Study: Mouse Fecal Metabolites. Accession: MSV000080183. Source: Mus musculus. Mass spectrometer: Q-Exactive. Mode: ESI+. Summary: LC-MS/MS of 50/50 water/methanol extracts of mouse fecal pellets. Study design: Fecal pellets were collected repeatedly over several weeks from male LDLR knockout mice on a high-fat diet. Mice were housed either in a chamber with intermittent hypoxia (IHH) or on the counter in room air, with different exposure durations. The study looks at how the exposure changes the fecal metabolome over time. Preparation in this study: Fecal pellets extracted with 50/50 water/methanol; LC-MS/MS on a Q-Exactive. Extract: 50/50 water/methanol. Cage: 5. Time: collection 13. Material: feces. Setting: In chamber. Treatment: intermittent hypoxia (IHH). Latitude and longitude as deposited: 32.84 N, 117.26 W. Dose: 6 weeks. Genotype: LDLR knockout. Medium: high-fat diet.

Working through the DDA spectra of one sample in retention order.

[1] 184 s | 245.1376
67.0546 [21%] <C5H7+>
86.0965 [18%]
109.1013 [25%] <C8H13+>
111.0442 [85%] <C6H7O2+>
111.0805 [21%] <C7H11O+>
135.1169 [24%] <C10H15+>
145.1014 [20%] <C11H13+>
153.1274 [32%] <C10H17O+ loss of C2H4O4>
163.1117 [78%] <C11H15O+ loss of CH6O4>
173.0962 [21%] <C12H13O+ loss of H8O4>
181.1224 [100%] <C11H17O2+ loss of CH2O2 + H2O>
191.1069 [97%] <C12H15O2+ loss of 3 H2O>
209.1172 [16%] <C12H17O3+ loss of 2 H2O>
227.1277 [66%] <C12H19O4+ loss of H2O>
Assignment: Formula C12H20O5 ([M+H]+), rings plus double bonds: 3. No structure assigned.

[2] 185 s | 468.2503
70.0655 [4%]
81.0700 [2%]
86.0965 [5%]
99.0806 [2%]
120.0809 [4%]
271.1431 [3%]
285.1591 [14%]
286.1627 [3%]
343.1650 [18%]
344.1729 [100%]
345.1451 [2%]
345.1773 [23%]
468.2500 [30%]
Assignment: Not annotated.

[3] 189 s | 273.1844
81.0701 [22%] <C6H9+>
95.0855 [43%] <C7H11+>
105.0700 [72%] <C8H9+>
107.0491 [23%] <C7H7O+>
109.1013 [43%] <C8H13+>
119.0856 [30%] <C9H11+>
131.0857 [41%] <C10H11+>
145.1013 [100%] <C11H13+>
147.0806 [37%] <C10H11O+>
148.0758 [64%]
171.1167 [28%] <C13H15+>
227.1436 [42%] <C16H19O+ loss of C2H6O>
227.1830 [32%]
229.1586 [45%] <C16H21O+ loss of C2H4O>
Assignment: The ion is C18H25O2+. Confidence 1.00.

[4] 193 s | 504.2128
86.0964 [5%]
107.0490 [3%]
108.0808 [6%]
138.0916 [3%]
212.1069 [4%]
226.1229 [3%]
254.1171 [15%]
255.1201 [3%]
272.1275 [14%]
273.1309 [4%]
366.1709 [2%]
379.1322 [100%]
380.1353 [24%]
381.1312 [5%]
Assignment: No confident match or formula.

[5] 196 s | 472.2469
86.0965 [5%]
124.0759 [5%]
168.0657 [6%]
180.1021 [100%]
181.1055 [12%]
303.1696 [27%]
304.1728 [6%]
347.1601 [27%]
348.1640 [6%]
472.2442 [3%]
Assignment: Unassigned.

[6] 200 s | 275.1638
81.0699 [34%] <C6H9+>
93.0698 [30%] <C7H9+>
95.0855 [75%] <C7H11+>
107.0491 [46%] <C7H7O+>
107.0855 [36%] <C8H11+>
109.1011 [40%] <C8H13+>
121.1013 [48%] <C9H13+>
123.0807 [27%] <C8H11O+>
133.1013 [28%] <C10H13+>
147.0806 [100%] <C10H11O+>
147.1168 [30%] <C11H15+>
211.1483 [25%] <C16H19+ loss of CH2O2 + H2O>
229.1587 [86%] <C16H21O+ loss of CH2O2>
231.1744 [35%]
Assignment: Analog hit: 7-ethenyl-1,4a,7-trimethyl-6-oxo-2,3,4,8,8a,9,10,10a-octahydrophenanthrene-1-carboxylic acid | C=CC1(C)CC2CCC3C(C)(C(=O)O)CCCC3(C)C2=CC1=O | [M+H]+ | delta -42.0470 | -C3H6. So [M+H]+ of C17H22O3. The link is tentative.

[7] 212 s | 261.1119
81.0702 [4%]
91.0542 [12%] <C7H7+>
93.0701 [3%]
119.0495 [7%] <C8H7O+>
123.0442 [58%] <C7H7O2+>
123.0805 [5%] <C8H11O+>
124.0476 [4%]
137.0600 [70%] <C8H9O2+>
138.0632 [7%]
139.0756 [15%] <C8H11O2+>
151.0755 [100%] <C9H11O2+>
152.0788 [12%]
215.1793 [4%]
261.1118 [36%] <C15H17O4+ (precursor)>
Assignment: Ion C15H17O4+, likely [M+H]+ of C15H16O4; structure open. Confidence 0.99.
Ranked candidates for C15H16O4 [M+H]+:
- 4-[2-(3-hydroxy-5-methoxyphenyl)ethyl]benzene-1,2-diol, COc1cc(O)cc(CCc2ccc(O)c(O)c2)c1 0.18
- other 0.82

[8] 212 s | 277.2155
67.0546 [30%] <C5H7+>
79.0544 [43%] <C6H7+>
81.0700 [66%] <C6H9+>
93.0699 [100%] <C7H9+>
95.0855 [49%] <C7H11+>
105.0698 [34%] <C8H9+>
107.0856 [54%] <C8H11+>
121.1013 [53%] <C9H13+>
131.0858 [31%] <C10H11+>
135.1169 [48%] <C10H15+>
147.1170 [30%] <C11H15+>
149.1326 [33%] <C11H17+>
213.1640 [67%]
231.1741 [51%] <C16H23O+ loss of C2H6O>
Assignment: C18H30O3, [M+H-H2O]+: FA 18:3;O or an isomer (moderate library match).
